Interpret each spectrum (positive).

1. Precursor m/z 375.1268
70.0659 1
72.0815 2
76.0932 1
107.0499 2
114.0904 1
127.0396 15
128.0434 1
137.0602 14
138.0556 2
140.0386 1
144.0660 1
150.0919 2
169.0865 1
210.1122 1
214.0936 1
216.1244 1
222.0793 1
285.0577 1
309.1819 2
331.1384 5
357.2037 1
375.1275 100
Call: Ion C14H24NaO10+, likely [M+Na]+ of C14H24O10; structure open. Another ion of the same compound would help confirm this. (p = 0.92). Observed at 185 s.
Peak formulas, by exact mass: 107.0499 C7H7O+; 127.0396 C6H7O3+; 137.0602 C8H9O2+; 169.0865 C9H13O3+; 331.1384 C13H24NaO8+ (loss of CO2); 375.1275 C14H24NaO10+ (precursor)

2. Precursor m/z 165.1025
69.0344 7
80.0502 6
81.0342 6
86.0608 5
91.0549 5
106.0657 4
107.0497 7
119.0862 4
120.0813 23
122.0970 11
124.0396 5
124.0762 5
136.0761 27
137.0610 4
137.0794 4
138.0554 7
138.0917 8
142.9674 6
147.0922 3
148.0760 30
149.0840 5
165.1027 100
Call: The ion is C9H13N2O+. (p = 0.99). Observed at 186 s.
Peak formulas, by exact mass: 69.0344 C4H5O+ (loss of C5H8N2); 80.0502 C5H6N+ (loss of C4H7NO); 81.0342 C5H5O+ (loss of C4H8N2); 86.0608 C4H8NO+ (loss of C5H5N); 91.0549 C7H7+ (loss of C2H6N2O); 106.0657 C7H8N+ (loss of C2H5NO); 107.0497 C7H7O+ (loss of C2H6N2); 120.0813 C8H10N+ (loss of CH3NO); 122.0970 C8H12N+ (loss of HNCO); 124.0762 C7H10NO+ (loss of C2H3N); 136.0761 C8H10NO+ (loss of CH3N); 138.0917 C8H12NO+ (loss of HCN); 147.0922 C9H11N2+ (loss of H2O); 148.0760 C9H10NO+ (loss of NH3); 149.0840 C9H11NO+•; 165.1027 C9H13N2O+ (precursor)

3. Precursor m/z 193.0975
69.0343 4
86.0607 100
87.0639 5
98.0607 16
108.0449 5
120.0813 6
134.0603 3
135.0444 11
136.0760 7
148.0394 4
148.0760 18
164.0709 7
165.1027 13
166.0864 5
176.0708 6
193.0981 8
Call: The ion is C10H13N2O2+. (p = 0.99). Observed at 187 s.
Peak formulas, by exact mass: 86.0607 C4H8NO+; 98.0607 C5H8NO+ (loss of C5H5NO); 108.0449 C6H6NO+ (loss of C4H7NO); 120.0813 C8H10N+ (loss of C2H3NO2); 135.0444 C8H7O2+ (loss of C2H6N2); 136.0760 C8H10NO+ (loss of C2H3NO); 148.0394 C8H6NO2+ (loss of C2H7N); 148.0760 C9H10NO+ (loss of CH3NO); 164.0709 C9H10NO2+ (loss of CH3N); 165.1027 C9H13N2O+ (loss of CO); 166.0864 C9H12NO2+ (loss of HCN); 176.0708 C10H10NO2+ (loss of NH3); 193.0981 C10H13N2O2+ (precursor)

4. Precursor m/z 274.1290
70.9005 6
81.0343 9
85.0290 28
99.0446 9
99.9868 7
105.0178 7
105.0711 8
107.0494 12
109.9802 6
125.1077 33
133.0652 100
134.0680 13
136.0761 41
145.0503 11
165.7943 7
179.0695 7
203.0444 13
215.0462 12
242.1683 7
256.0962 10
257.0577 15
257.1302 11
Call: The ion is C12H20NO6+. (p = 0.99). Observed at 192 s.
Peak formulas, by exact mass: 81.0343 C5H5O+; 85.0290 C4H5O2+; 99.0446 C5H7O2+; 105.0178 C3H5O4+; 105.0711 C8H9+; 107.0494 C7H7O+; 133.0652 C9H9O+; 145.0503 C6H9O4+; 203.0444 C7H9NO6+•; 256.0962 C12H16O6+•

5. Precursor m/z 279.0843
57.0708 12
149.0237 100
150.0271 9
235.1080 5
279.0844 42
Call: The ion is C12H16NaO6+. Another ion of the same compound would help confirm this. (p = 0.96). Observed at 194 s.
Peak formulas, by exact mass: 57.0708 C4H9+; 149.0237 C8H5O3+; 279.0844 C12H16NaO6+ (precursor)

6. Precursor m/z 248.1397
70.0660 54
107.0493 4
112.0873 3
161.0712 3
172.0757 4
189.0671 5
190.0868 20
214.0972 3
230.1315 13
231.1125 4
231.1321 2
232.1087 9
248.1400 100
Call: The ion is C13H18N3O2+. (p = 0.98). Observed at 195 s.
Peak formulas, by exact mass: 70.0660 C4H8N+; 107.0493 C7H7O+; 112.0873 C5H10N3+; 161.0712 C9H9N2O+ (loss of C4H9NO); 172.0757 C11H10NO+ (loss of C2H8N2O); 189.0671 C10H9N2O2+ (loss of C3H9N); 190.0868 C11H12NO2+ (loss of C2H6N2); 232.1087 C12H14N3O2+ (loss of CH4); 248.1400 C13H18N3O2+ (precursor)

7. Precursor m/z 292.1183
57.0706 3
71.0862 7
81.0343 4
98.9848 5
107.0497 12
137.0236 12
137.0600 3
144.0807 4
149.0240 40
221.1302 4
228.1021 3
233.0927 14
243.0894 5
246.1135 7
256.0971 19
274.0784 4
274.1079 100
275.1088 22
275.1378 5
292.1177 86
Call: The ion is C15H18NO5+. (p = 0.99). Observed at 197 s.
Peak formulas, by exact mass: 71.0862 C5H11+; 81.0343 C5H5O+; 107.0497 C7H7O+; 137.0236 C7H5O3+; 144.0807 C10H10N+; 149.0240 C8H5O3+; 246.1135 C14H16NO3+ (loss of CH2O2); 256.0971 C15H14NO3+ (loss of 2 H2O); 274.1079 C15H16NO4+ (loss of H2O); 292.1177 C15H18NO5+ (precursor)

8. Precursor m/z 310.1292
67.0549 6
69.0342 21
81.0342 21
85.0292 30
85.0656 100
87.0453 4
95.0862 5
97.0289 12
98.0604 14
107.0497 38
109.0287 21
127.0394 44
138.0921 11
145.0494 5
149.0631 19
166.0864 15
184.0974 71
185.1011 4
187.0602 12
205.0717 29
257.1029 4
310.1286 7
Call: The ion is C15H20NO6+. (p = 0.95). Observed at 201 s.
Peak formulas, by exact mass: 67.0549 C5H7+; 69.0342 C4H5O+; 81.0342 C5H5O+; 85.0292 C4H5O2+; 85.0656 C5H9O+; 87.0453 C4H7O2+; 95.0862 C7H11+; 97.0289 C5H5O2+; 98.0604 C5H8NO+; 107.0497 C7H7O+; 109.0287 C6H5O2+; 127.0394 C6H7O3+; 138.0921 C8H12NO+; 145.0494 C6H9O4+; 166.0864 C9H12NO2+; 184.0974 C9H14NO3+; 187.0602 C8H11O5+; 205.0717 C8H13O6+; 310.1286 C15H20NO6+ (precursor)

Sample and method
Organism or sample type: Cyrtopodium glutiniferum
Acquired on: Q Exactive Plus
Preparation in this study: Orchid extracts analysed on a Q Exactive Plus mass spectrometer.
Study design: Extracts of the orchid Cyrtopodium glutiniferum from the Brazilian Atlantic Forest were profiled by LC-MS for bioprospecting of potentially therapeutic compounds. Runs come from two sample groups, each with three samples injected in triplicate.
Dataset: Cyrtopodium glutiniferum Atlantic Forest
